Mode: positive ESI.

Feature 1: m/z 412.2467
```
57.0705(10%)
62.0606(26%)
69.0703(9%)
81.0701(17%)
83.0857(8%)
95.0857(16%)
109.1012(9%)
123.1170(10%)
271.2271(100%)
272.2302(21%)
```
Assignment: [M+H]+ of LPE 13:0, C18H38NO7P (rule-based lipid annotation). RT 260 s.
Assigned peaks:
271.2271 C16H31O3+
123.1170 C9H15+
109.1012 C8H13+
95.0857 C7H11+
83.0857 C6H11+
81.0701 C6H9+
69.0703 C5H9+
62.0606 C2H8NO+
57.0705 C4H9+

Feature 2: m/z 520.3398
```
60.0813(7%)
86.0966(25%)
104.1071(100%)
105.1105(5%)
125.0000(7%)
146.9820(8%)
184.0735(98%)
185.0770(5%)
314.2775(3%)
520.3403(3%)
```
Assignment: Composition C26H51NO7P+; not identified further. Confidence 1.00. RT 300 s.
Assigned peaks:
520.3403 precursor
184.0735 C5H15NO4P+
125.0000 C2H6O4P+
104.1071 C5H14NO+
86.0966 C5H12N+
60.0813 C3H10N+

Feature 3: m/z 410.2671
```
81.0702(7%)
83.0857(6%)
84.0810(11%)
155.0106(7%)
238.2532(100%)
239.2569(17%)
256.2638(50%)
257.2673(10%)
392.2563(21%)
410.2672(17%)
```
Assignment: [M+H]+ of LPE O-14:1, C19H40NO6P. Confidence 0.92. RT 282 s.
Assigned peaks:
410.2672 precursor
392.2563 C19H39NO5P+ (loss of H2O)
256.2638 C16H34NO+
238.2532 C16H32N+
155.0106 C3H8O5P+
84.0810 C5H10N+
83.0857 C6H11+
81.0702 C6H9+

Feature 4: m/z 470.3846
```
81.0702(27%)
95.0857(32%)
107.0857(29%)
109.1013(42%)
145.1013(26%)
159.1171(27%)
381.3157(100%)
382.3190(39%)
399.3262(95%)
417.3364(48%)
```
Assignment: C27H52NO5+; most likely C27H48O5 as [M+NH4]+. No structure assigned. Confidence 0.98. RT 251 s.
Assigned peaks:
417.3364 C27H45O3+ (loss of 2 H2O + NH3)
399.3262 C27H43O2+ (loss of H9NO3)
381.3157 C27H41O+ (loss of H11NO4)
159.1171 C12H15+
145.1013 C11H13+
109.1013 C8H13+
107.0857 C8H11+
95.0857 C7H11+
81.0702 C6H9+
Candidates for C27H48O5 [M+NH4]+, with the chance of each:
0.14 5beta-Bufol, CC(CCCC(C)(O)CO)C1CCC2C3C(O)CC4CC(O)CCC4(C)C3CC(O)C12C
0.08 5b-Cholestane-3a,7a,12a,24,25-pentol, CC(CCC(O)C(C)(C)O)C1CCC2C3C(O)CC4CC(O)CCC4(C)C3CC(O)C12C
0.05 5b-Cholestane-3a,7a,12a,23R,25-pentol, CC(CC(O)CC(C)(C)O)C1CCC2C3C(O)CC4CC(O)CCC4(C)C3CC(O)C12C
0.04 5beta-cholestane-3alpha,7alpha,12alpha,24,26-pentol, CC(CO)C(O)CCC(C)C1CCC2C3C(O)CC4CC(O)CCC4(C)C3CC(O)C12C
0.69 not listed

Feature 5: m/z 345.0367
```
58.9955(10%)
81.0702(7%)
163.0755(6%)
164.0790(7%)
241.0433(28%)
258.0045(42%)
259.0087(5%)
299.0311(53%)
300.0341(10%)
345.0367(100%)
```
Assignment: C16H13N2O3S2+; most likely C16H12N2O3S2 as [M+H]+. No structure assigned. Confidence 0.89. RT 253 s.
Assigned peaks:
345.0367 precursor
299.0311 C15H11N2OS2+ (loss of CH2O2)
258.0045 C13H8NOS2+ (loss of C3H5NO2)
241.0433 C13H9N2OS+
58.9955 C2H3S+
Candidates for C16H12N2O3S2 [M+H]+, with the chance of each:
0.08 O=C(O)C1CSC(C2=NC3=CC(C=c4cc(O)ccc4=C3)S2)=N1
0.05 COc1ccc2c(ccc3nc(C4=NC(C(=O)O)CS4)sc32)c1 (in silico)
0.87 not listed

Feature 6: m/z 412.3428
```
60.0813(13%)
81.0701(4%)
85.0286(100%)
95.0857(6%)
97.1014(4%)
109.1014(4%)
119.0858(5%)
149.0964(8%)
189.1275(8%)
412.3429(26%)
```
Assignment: Lipid: CAR 17:1 (C24H45NO4, [M+H]+). RT 315 s.
Assigned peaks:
412.3429 precursor
189.1275 C13H17O+
149.0964 C10H13O+
119.0858 C9H11+
109.1014 C8H13+
97.1014 C7H13+
95.0857 C7H11+
85.0286 C4H5O2+
81.0701 C6H9+
60.0813 C3H10N+

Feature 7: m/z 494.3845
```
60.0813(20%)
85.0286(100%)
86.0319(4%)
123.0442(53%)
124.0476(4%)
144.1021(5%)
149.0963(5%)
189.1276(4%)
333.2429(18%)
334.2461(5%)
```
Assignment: Lipid: CAR 22:3;O (C29H51NO5, [M+H]+). RT 256 s.
Assigned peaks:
333.2429 C21H33O3+
189.1276 C13H17O+
149.0963 C10H13O+
144.1021 C7H14NO2+
123.0442 C7H7O2+
85.0286 C4H5O2+
60.0813 C3H10N+

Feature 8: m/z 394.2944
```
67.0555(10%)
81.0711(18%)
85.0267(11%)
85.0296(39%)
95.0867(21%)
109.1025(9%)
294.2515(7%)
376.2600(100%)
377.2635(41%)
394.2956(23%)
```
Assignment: Unknown. RT 275 s.

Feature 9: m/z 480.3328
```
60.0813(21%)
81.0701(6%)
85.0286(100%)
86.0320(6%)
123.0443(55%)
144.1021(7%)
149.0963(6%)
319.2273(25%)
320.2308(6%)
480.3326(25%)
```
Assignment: Level 3: CAR 20:4;O2 | C27H45NO6 | [M+H]+. RT 248 s.
Assigned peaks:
480.3326 precursor
319.2273 C20H31O3+
149.0963 C10H13O+
144.1021 C7H14NO2+
123.0443 C7H7O2+
85.0286 C4H5O2+
81.0701 C6H9+
60.0813 C3H10N+

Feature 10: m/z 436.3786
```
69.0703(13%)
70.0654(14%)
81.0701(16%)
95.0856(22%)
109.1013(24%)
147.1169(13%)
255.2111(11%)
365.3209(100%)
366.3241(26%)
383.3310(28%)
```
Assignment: Composition C27H50NO3+; not identified further. Confidence 1.00. RT 255 s.
Assigned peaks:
383.3310 C27H43O+ (loss of 2 H2O + NH3)
365.3209 C27H41+ (loss of H9NO3)
147.1169 C11H15+
109.1013 C8H13+
95.0856 C7H11+
81.0701 C6H9+
69.0703 C5H9+
Candidates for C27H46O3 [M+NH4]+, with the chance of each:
0.16 CC(C)=CCCC(C)C1CCC2C3C(O)CC4CC(O)CCC4(C)C3CC(O)C12C
0.84 not listed

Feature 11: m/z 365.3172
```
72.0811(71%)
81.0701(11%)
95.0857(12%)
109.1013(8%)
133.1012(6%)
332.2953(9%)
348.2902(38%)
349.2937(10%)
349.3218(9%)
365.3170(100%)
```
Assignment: Composition C22H41N2O2+; not identified further. Confidence 0.99. RT 254 s.
Assigned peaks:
365.3170 precursor
348.2902 C22H38NO2+ (loss of NH3)
133.1012 C10H13+
109.1013 C8H13+
95.0857 C7H11+
81.0701 C6H9+
72.0811 C4H10N+

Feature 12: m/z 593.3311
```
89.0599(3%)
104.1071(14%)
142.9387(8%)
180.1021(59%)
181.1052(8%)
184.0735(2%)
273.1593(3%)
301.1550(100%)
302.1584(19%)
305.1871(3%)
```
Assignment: Not annotated. RT 335 s.

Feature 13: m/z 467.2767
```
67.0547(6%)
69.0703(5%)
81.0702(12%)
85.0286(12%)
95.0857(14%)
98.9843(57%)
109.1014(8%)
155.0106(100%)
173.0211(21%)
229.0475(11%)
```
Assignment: Composition C22H44O8P+; not identified further. Class: Glycerophospholipids. Confidence 0.99. RT 304 s.
Assigned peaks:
229.0475 C6H14O7P+
173.0211 C3H10O6P+
155.0106 C3H8O5P+
109.1014 C8H13+
98.9843 H4O4P+
95.0857 C7H11+
85.0286 C4H5O2+
81.0702 C6H9+
69.0703 C5H9+
67.0547 C5H7+

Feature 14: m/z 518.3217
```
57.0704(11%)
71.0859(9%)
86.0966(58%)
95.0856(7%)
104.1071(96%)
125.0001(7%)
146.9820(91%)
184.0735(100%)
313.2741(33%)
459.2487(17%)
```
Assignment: Composition C24H50NNaO7P+; not identified further. Confidence 1.00. RT 300 s.
Assigned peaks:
459.2487 C21H41NaO7P+ (loss of C3H9N)
313.2741 C19H37O3+
146.9820 C2H5NaO4P+
104.1071 C5H14NO+
95.0856 C7H11+
86.0966 C5H12N+
71.0859 C5H11+
57.0704 C4H9+

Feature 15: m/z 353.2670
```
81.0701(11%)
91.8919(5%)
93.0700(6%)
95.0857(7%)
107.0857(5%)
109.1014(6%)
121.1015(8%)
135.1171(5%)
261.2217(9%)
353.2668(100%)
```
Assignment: C19H38NaO4+; most likely C19H38O4 as [M+Na]+. No structure assigned. Class: Fatty Acyls. Another ion of the same compound would help confirm this. Confidence 0.92. RT 340 s.
Assigned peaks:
353.2668 precursor
261.2217 C18H29O+ (loss of CH9NaO3)
135.1171 C10H15+
121.1015 C9H13+
109.1014 C8H13+
107.0857 C8H11+
95.0857 C7H11+
93.0700 C7H9+
81.0701 C6H9+

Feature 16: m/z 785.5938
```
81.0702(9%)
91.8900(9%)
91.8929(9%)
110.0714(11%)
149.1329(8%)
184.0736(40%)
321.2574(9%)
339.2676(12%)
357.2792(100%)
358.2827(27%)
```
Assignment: Tentative: Deoxycholic acid (C24H40O4, [2M+H]+), CC(CCC(=O)O)C1CCC2C3CCC4CC(O)CCC4(C)C3CC(O)C12C, or a close isomer. The spectrum does not separate it from ChenoDeoxyCholic acid (CC(CCC(=O)O)C1CCC2C3C(O)CC4CC(O)CCC4(C)C3CCC12C). RT 288 s.
Assigned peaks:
357.2792 C24H37O2+
321.2574 C24H33+
149.1329 C11H17+
81.0702 C6H9+

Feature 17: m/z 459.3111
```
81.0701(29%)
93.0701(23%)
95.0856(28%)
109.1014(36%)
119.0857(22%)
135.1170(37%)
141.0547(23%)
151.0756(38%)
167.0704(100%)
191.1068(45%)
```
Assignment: Composition C28H43O5+; not identified further. Confidence 0.95. RT 326 s.
Assigned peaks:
191.1068 C12H15O2+
167.0704 C9H11O3+
151.0756 C9H11O2+
141.0547 C7H9O3+
135.1170 C10H15+
119.0857 C9H11+
109.1014 C8H13+
95.0856 C7H11+
93.0701 C7H9+
81.0701 C6H9+

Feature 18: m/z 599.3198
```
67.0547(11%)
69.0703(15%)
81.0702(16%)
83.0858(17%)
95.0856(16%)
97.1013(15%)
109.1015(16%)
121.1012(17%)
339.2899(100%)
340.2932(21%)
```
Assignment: [M+H]+ of LPI 18:1, C27H51O12P. Confidence 0.90. RT 303 s.
Assigned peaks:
339.2899 C21H39O3+
121.1012 C9H13+
109.1015 C8H13+
97.1013 C7H13+
95.0856 C7H11+
83.0858 C6H11+
81.0702 C6H9+
69.0703 C5H9+
67.0547 C5H7+

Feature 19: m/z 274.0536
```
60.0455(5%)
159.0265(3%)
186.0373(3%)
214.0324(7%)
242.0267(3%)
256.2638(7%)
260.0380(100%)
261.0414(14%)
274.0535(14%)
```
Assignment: C14H12NO3S+; most likely C14H11NO3S as [M+H]+. No structure assigned. Confidence 0.94. RT 260 s.
Assigned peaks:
274.0535 precursor
260.0380 C13H10NO3S+ (loss of CH2)
214.0324 C12H8NOS+ (loss of C2H4O2)
60.0455 C2H6NO+

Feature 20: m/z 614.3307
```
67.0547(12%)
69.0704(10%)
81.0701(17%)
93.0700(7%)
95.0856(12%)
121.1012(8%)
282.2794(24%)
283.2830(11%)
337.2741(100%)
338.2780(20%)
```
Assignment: Composition C27H53NO12P+; not identified further. Confidence 0.99. RT 284 s.
Assigned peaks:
337.2741 C21H37O3+
282.2794 C18H36NO+
121.1012 C9H13+
95.0856 C7H11+
93.0700 C7H9+
81.0701 C6H9+
69.0704 C5H9+
67.0547 C5H7+

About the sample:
Organism: Mus musculus
Instrument: Q Exactive
Material: feces
Method: C18 positive mode DDA Q Exactive
Dataset: Maternal Infant Mouse Antibiotics
